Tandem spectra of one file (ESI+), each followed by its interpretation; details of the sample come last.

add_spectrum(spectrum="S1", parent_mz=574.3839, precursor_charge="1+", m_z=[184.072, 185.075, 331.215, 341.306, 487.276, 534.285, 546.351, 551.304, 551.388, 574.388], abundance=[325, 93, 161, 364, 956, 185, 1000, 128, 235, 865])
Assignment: [M+H]+ of LPC 22:3, C30H56NO7P (rule-based lipid annotation). Double-bond position and branching are not determined. RT 2.3 min.
Peak assignments: 574.388 = C30H57NO7P+ precursor; 341.306 = C21H41O3+

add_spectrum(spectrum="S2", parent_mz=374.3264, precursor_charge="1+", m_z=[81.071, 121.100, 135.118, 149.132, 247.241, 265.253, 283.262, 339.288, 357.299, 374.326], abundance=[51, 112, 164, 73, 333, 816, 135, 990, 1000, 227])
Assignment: Composition C21H44NO4+; not identified further. Likely class: Glycerolipids. Estimated probability 1.00. RT 3.0 min.
Peak assignments: 374.326 = C21H44NO4+ precursor; 357.299 = C21H41O4+ (loss of NH3); 339.288 = C21H39O3+ (loss of H2O + NH3); 283.262 = C18H35O2+ (loss of C3H9NO2); 265.253 = C18H33O+; 247.241 = C18H31+; 149.132 = C11H17+; 135.118 = C10H15+; 81.071 = C6H9+

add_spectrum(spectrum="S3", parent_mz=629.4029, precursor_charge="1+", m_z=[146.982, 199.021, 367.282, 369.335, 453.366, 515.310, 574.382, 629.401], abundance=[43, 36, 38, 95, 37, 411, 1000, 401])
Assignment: Likely formula C35H58O8 ([M+Na]+, ion C35H58NaO8+). Likely class: Prenol lipids. Another ion of the same compound would help confirm this. Estimated probability 0.93. RT 3.2 min.
Peak assignments: 629.401 = C35H58NaO8+ precursor; 574.382 = C32H55NaO7+•; 369.335 = C23H45O3+

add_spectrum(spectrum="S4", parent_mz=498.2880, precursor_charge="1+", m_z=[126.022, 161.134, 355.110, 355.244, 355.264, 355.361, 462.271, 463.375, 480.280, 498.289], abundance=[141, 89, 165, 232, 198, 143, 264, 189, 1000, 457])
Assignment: Composition C26H44NO6S+; not identified further. Likely class: Steroids and steroid derivatives. Estimated probability 0.95. RT 3.6 min.
Peak assignments: 498.289 = C26H44NO6S+ precursor; 480.280 = C26H42NO5S+ (loss of H2O); 462.271 = C26H40NO4S+ (loss of 2 H2O); 355.264 = C24H35O2+; 355.244 = C24H35S+; 126.022 = C2H8NO3S+

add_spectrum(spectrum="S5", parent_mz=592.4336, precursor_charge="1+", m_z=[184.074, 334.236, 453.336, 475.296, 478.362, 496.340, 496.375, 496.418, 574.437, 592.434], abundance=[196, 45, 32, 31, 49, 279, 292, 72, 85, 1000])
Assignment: lysophosphatidylcholine; LPC 23:1; C31H62NO7P; [M+H]+. The chain is known only by its carbons and double bonds. RT 3.9 min.
Peak assignments: 592.434 = C31H63NO7P+ precursor; 496.375 = C25H55NO6P+ (loss of C6H8O); 496.340 = C24H51NO7P+ (loss of C7H12); 453.336 = C23H50O6P+; 184.074 = C5H15NO4P+

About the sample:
Organism: Mus musculus
Run details: time: 10 months; material: plasma; treatment: maternal control diet plus BPA
Project: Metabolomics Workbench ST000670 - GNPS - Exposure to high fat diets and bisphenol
